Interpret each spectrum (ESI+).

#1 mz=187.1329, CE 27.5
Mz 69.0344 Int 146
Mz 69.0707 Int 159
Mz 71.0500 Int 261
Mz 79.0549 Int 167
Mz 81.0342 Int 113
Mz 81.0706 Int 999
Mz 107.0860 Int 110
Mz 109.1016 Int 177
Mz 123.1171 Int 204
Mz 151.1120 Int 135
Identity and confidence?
Composition C10H19O3+; not identified further. Estimated probability 1.00.
Fragment ions: m/z 69.0344 C4H5O+; m/z 69.0707 C5H9+; m/z 71.0500 C4H7O+; m/z 79.0549 C6H7+; m/z 81.0342 C5H5O+; m/z 81.0706 C6H9+; m/z 107.0860 C8H11+; m/z 109.1016 C8H13+; m/z 123.1171 C9H15+; m/z 151.1120 C10H15O+

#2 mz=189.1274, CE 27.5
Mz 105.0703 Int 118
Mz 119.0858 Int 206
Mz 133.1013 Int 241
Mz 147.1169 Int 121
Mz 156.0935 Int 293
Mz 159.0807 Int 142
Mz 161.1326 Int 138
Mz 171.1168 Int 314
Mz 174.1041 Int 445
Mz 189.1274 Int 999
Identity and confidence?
Composition C13H17O+; not identified further. Estimated probability 1.00.
Fragment ions: m/z 105.0703 C8H9+; m/z 119.0858 C9H11+; m/z 133.1013 C10H13+; m/z 147.1169 C11H15+; m/z 156.0935 C12H12+•; m/z 159.0807 C11H11O+; m/z 161.1326 C12H17+; m/z 171.1168 C13H15+; m/z 174.1041 C12H14O+•; m/z 189.1274 C13H17O+ precursor

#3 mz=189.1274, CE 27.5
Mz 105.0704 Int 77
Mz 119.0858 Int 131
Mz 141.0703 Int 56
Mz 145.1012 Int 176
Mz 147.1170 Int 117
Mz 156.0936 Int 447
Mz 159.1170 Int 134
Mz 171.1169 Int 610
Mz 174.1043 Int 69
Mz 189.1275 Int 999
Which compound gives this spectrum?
Composition C13H17O+; not identified further. Estimated probability 1.00.
Fragment ions: m/z 105.0704 C8H9+; m/z 119.0858 C9H11+; m/z 141.0703 C11H9+; m/z 145.1012 C11H13+; m/z 147.1170 C11H15+; m/z 156.0936 C12H12+•; m/z 159.1170 C12H15+; m/z 171.1169 C13H15+; m/z 174.1043 C12H14O+•; m/z 189.1275 C13H17O+ precursor

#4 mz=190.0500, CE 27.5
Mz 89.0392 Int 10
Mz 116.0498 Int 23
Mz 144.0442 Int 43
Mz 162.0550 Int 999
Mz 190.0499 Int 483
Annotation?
Ion C10H8NO3+, likely [M+H]+ of C10H7NO3; structure open. Likely class: Quinolines and derivatives. Estimated probability 0.99.
Chance of each structure for C10H7NO3 [M+H]+: Kynurenic acid, O=C(O)c1cc(=O)c2ccccc2[nH]1, p=0.30; 8-hydroxy-2-quinolinecarboxylic acid, O=C(O)c1ccc2cccc(O)c2n1, p=0.06; not listed, p=0.64
Fragment ions: m/z 144.0442 C9H6NO+; m/z 162.0550 C9H8NO2+; m/z 190.0499 C10H8NO3+ precursor

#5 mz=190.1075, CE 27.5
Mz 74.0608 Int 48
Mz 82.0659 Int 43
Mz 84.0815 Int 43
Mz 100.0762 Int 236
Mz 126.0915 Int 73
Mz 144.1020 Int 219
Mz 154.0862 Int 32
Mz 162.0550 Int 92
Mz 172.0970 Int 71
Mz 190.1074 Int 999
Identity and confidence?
Composition C8H16NO4+; not identified further. Estimated probability 0.99.
Fragment ions: m/z 74.0608 C3H8NO+; m/z 82.0659 C5H8N+; m/z 84.0815 C5H10N+; m/z 100.0762 C5H10NO+; m/z 126.0915 C7H12NO+; m/z 144.1020 C7H14NO2+; m/z 154.0862 C8H12NO2+; m/z 172.0970 C8H14NO3+; m/z 190.1074 C8H16NO4+ precursor

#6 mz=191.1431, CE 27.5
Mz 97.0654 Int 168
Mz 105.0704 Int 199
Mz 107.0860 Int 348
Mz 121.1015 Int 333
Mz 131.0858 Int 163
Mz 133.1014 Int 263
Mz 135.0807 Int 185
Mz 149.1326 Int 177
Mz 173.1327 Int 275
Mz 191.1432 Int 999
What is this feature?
Composition C13H19O+; not identified further. Estimated probability 1.00.
Fragment ions: m/z 97.0654 C6H9O+; m/z 105.0704 C8H9+; m/z 107.0860 C8H11+; m/z 121.1015 C9H13+; m/z 131.0858 C10H11+; m/z 133.1014 C10H13+; m/z 135.0807 C9H11O+; m/z 149.1326 C11H17+; m/z 173.1327 C13H17+; m/z 191.1432 C13H19O+ precursor

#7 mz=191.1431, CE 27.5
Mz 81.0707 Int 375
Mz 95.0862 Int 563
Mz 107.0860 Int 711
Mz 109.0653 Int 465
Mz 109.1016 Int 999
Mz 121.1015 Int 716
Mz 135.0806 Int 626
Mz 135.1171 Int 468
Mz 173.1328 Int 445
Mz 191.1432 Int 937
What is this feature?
Composition C13H19O+; not identified further. Estimated probability 1.00.
Fragment ions: m/z 81.0707 C6H9+; m/z 95.0862 C7H11+; m/z 107.0860 C8H11+; m/z 109.0653 C7H9O+; m/z 109.1016 C8H13+; m/z 121.1015 C9H13+; m/z 135.0806 C9H11O+; m/z 135.1171 C10H15+; m/z 173.1328 C13H17+; m/z 191.1432 C13H19O+ precursor

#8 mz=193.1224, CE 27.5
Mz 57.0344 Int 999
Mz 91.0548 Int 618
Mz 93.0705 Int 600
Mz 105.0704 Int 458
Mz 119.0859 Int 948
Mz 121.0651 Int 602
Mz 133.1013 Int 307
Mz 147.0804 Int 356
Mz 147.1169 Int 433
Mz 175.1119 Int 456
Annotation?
Composition C12H17O2+; not identified further. Estimated probability 1.00.
Chance of each structure for C12H16O2 [M+H]+: CCC(=O)C=CC=CC=CC(=O)CC (in silico), p=0.11; not listed, p=0.89
Fragment ions: m/z 57.0344 C3H5O+; m/z 91.0548 C7H7+; m/z 93.0705 C7H9+; m/z 105.0704 C8H9+; m/z 119.0859 C9H11+; m/z 121.0651 C8H9O+; m/z 133.1013 C10H13+; m/z 147.0804 C10H11O+; m/z 147.1169 C11H15+; m/z 175.1119 C12H15O+

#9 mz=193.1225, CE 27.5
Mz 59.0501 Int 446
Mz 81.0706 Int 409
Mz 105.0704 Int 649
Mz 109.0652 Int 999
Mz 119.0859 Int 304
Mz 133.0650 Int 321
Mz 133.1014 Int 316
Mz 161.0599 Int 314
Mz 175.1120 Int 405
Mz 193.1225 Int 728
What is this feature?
Composition C12H17O2+; not identified further. Estimated probability 1.00.
Chance of each structure: Jasmonic acid, CCC=CCC1C(=O)CCC1CC(=O)O as [M+H-H2O]+, p=0.07; CC(O)C=CC1(O)C=CC(=O)CC1(C)C as [M+H-H2O]+, p=0.04; 4a,5-dimethyl-4,5,6,7-tetrahydronaphthalene-1,3-dione, CC1CCC=C2C(=O)CC(=O)CC21C as [M+H]+, p=0.03; not listed, p=0.86
Fragment ions: m/z 59.0501 C3H7O+; m/z 81.0706 C6H9+; m/z 105.0704 C8H9+; m/z 109.0652 C7H9O+; m/z 119.0859 C9H11+; m/z 133.0650 C9H9O+; m/z 133.1014 C10H13+; m/z 175.1120 C12H15O+; m/z 193.1225 C12H17O2+ precursor

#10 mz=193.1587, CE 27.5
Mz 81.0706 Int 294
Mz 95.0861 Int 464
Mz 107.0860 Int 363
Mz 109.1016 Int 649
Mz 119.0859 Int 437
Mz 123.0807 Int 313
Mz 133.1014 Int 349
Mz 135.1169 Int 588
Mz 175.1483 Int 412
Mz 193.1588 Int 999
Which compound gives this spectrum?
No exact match. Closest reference: 12-Hydroxy lauric acid, O=C(O)CCCCCCCCCCCO ([M+H-2H2O]+ 181.1587), shifted by +12.0000 (+C). That gives C13H21O+. The formula is firmer than the structure.
Fragment ions: m/z 81.0706 C6H9+; m/z 95.0861 C7H11+; m/z 107.0860 C8H11+; m/z 109.1016 C8H13+; m/z 119.0859 C9H11+; m/z 123.0807 C8H11O+; m/z 133.1014 C10H13+; m/z 135.1169 C10H15+; m/z 175.1483 C13H19+; m/z 193.1588 C13H21O+ precursor

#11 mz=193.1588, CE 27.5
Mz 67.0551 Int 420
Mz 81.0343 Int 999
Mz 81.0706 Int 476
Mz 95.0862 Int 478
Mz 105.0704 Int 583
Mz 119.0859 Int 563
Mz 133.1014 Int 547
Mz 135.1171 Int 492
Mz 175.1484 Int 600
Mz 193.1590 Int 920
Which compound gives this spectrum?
Composition C13H21O+; not identified further. Estimated probability 1.00.
Fragment ions: m/z 67.0551 C5H7+; m/z 81.0343 C5H5O+; m/z 81.0706 C6H9+; m/z 95.0862 C7H11+; m/z 105.0704 C8H9+; m/z 119.0859 C9H11+; m/z 133.1014 C10H13+; m/z 135.1171 C10H15+; m/z 175.1484 C13H19+; m/z 193.1590 C13H21O+ precursor

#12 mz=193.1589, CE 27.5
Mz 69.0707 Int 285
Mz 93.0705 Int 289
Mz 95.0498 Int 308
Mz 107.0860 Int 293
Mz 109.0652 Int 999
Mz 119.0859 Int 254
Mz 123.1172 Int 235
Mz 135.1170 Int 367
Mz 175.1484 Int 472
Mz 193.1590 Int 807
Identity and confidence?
Composition C13H21O+; not identified further. Estimated probability 1.00.
Chance of each structure for C13H20O [M+H]+: Ionone, CC(=O)C=CC1C(C)=CCCC1(C)C, p=0.39; pseudoionone, CC(=O)C=CC=C(C)CCC=C(C)C, p=0.10; 7-methyl-4-propan-2-yl-1,3,3a,4,5,7a-hexahydroinden-2-one, CC1=CCC(C(C)C)C2CC(=O)CC12, p=0.04; not listed, p=0.47
Fragment ions: m/z 69.0707 C5H9+; m/z 93.0705 C7H9+; m/z 95.0498 C6H7O+; m/z 107.0860 C8H11+; m/z 109.0652 C7H9O+; m/z 119.0859 C9H11+; m/z 123.1172 C9H15+; m/z 135.1170 C10H15+; m/z 175.1484 C13H19+; m/z 193.1590 C13H21O+ precursor

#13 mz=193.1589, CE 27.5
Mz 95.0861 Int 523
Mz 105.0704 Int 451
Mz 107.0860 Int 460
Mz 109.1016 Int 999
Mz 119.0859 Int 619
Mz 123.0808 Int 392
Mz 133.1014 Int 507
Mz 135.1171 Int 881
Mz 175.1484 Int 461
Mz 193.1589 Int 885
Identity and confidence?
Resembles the [M+H-2H2O]+ spectrum of 12-Hydroxy lauric acid (O=C(O)CCCCCCCCCCCO, m/z 181.1587); the precursor differs by +C. Ion formula C13H21O+. The formula is firmer than the structure.
Fragment ions: m/z 95.0861 C7H11+; m/z 105.0704 C8H9+; m/z 107.0860 C8H11+; m/z 109.1016 C8H13+; m/z 119.0859 C9H11+; m/z 123.0808 C8H11O+; m/z 133.1014 C10H13+; m/z 135.1171 C10H15+; m/z 175.1484 C13H19+; m/z 193.1589 C13H21O+ precursor

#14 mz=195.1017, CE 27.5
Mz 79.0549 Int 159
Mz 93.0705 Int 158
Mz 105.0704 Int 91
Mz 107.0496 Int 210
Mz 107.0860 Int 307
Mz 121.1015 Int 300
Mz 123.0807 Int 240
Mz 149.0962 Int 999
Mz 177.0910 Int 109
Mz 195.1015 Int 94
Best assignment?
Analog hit: Terrecyclic Acid | C=C1C(=O)CC2C3CCC(C(=O)O)C12CC3(C)C | [M+H]+ | delta -54.0470 | -C4H6. Formula C11H14O3, [M+H]+. The link is tentative.
Fragment ions: m/z 79.0549 C6H7+; m/z 93.0705 C7H9+; m/z 105.0704 C8H9+; m/z 107.0496 C7H7O+; m/z 107.0860 C8H11+; m/z 121.1015 C9H13+; m/z 123.0807 C8H11O+; m/z 149.0962 C10H13O+; m/z 177.0910 C11H13O2+; m/z 195.1015 C11H15O3+ precursor

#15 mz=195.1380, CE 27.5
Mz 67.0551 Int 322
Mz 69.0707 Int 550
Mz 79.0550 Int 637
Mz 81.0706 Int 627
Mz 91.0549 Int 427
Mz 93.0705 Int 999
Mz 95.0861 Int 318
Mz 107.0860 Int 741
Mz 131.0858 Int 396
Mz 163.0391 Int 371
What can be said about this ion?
Composition C12H19O2+; not identified further. Estimated probability 1.00.
Fragment ions: m/z 67.0551 C5H7+; m/z 69.0707 C5H9+; m/z 79.0550 C6H7+; m/z 81.0706 C6H9+; m/z 91.0549 C7H7+; m/z 93.0705 C7H9+; m/z 95.0861 C7H11+; m/z 107.0860 C8H11+; m/z 131.0858 C10H11+

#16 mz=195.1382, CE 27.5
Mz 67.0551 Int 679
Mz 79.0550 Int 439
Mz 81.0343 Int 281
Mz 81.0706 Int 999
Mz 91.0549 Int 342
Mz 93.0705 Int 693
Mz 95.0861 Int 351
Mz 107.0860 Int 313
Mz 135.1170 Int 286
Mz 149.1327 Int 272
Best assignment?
Composition C12H19O2+; not identified further. Estimated probability 1.00.
Fragment ions: m/z 67.0551 C5H7+; m/z 79.0550 C6H7+; m/z 81.0343 C5H5O+; m/z 81.0706 C6H9+; m/z 91.0549 C7H7+; m/z 93.0705 C7H9+; m/z 95.0861 C7H11+; m/z 107.0860 C8H11+; m/z 135.1170 C10H15+; m/z 149.1327 C11H17+

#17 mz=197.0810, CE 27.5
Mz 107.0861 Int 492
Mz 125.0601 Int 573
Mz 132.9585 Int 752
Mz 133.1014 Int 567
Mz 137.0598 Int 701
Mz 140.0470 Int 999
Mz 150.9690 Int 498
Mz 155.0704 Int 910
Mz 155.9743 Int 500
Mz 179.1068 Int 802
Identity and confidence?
Ion C10H13O4+, likely [M+H]+ of C10H12O4; structure open. Estimated probability 0.91.
Chance of each structure for C10H12O4 [M+H]+: 3',5'-Dimethoxy-4'-hydroxyacetophenone, COc1cc(C(C)=O)cc(OC)c1O, p=0.14; 1-(3-hydroxy-4,5-dimethoxyphenyl)ethanone, COc1cc(C(C)=O)cc(O)c1OC, p=0.04; not listed, p=0.82
Fragment ions: m/z 107.0861 C8H11+; m/z 125.0601 C7H9O2+; m/z 137.0598 C8H9O2+; m/z 140.0470 C7H8O3+•; m/z 155.0704 C8H11O3+

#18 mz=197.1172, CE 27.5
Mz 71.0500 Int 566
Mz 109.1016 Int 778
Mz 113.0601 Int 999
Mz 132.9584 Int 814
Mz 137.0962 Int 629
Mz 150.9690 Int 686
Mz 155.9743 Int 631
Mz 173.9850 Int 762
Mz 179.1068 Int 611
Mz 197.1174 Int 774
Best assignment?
Composition C11H17O3+; not identified further. Estimated probability 1.00.
Chance of each structure for C11H16O3 [M+H]+: Loliolide, CC1(C)CC(O)CC2(C)OC(=O)C=C12, p=0.25; methyl 2,6,6-trimethyl-4-oxocyclohex-2-ene-1-carboxylate, COC(=O)C1C(C)=CC(=O)CC1(C)C, p=0.07; 3-(2,5-dimethyl-6-oxocyclohexen-1-yl)propanoic acid, CC1=C(CCC(=O)O)C(=O)C(C)CC1, p=0.03; not listed, p=0.65
Fragment ions: m/z 71.0500 C4H7O+; m/z 109.1016 C8H13+; m/z 113.0601 C6H9O2+; m/z 137.0962 C9H13O+; m/z 179.1068 C11H15O2+; m/z 197.1174 C11H17O3+ precursor

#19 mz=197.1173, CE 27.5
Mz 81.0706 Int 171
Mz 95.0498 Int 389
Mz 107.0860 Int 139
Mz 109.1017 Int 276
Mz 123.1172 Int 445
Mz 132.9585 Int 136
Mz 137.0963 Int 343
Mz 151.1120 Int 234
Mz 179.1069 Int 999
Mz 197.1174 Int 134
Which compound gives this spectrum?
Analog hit: 5-(6-Methyl-6-hydroxyheptyl)furan-2(5H)-one | CC(C)(O)CCCCCC1C=CC(=O)O1 | [M+H-H2O]+ | delta +1.9793 | +O -CH2. Ion formula C11H17O3+. The scaffold is a hypothesis.
Fragment ions: m/z 81.0706 C6H9+; m/z 95.0498 C6H7O+; m/z 107.0860 C8H11+; m/z 109.1017 C8H13+; m/z 123.1172 C9H15+; m/z 137.0963 C9H13O+; m/z 151.1120 C10H15O+; m/z 179.1069 C11H15O2+; m/z 197.1174 C11H17O3+ precursor

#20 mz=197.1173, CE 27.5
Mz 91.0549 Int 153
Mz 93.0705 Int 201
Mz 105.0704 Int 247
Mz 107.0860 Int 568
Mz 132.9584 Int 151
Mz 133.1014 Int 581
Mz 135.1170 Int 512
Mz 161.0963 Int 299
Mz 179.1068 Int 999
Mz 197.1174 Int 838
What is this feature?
Level 2: Loliolide | C11H16O3 | [M+H]+ | CC1(C)CC(O)CC2(C)OC(=O)C=C12. Belongs to Benzofurans.
Fragment ions: m/z 91.0549 C7H7+; m/z 93.0705 C7H9+; m/z 105.0704 C8H9+; m/z 107.0860 C8H11+; m/z 133.1014 C10H13+; m/z 135.1170 C10H15+; m/z 161.0963 C11H13O+; m/z 179.1068 C11H15O2+; m/z 197.1174 C11H17O3+ precursor

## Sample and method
Source given for the study: Melia azedarach
Acquired on: Q Exactive
Study: Reference metabolome of Melia azedarach, several tissues, redundant spectra removed
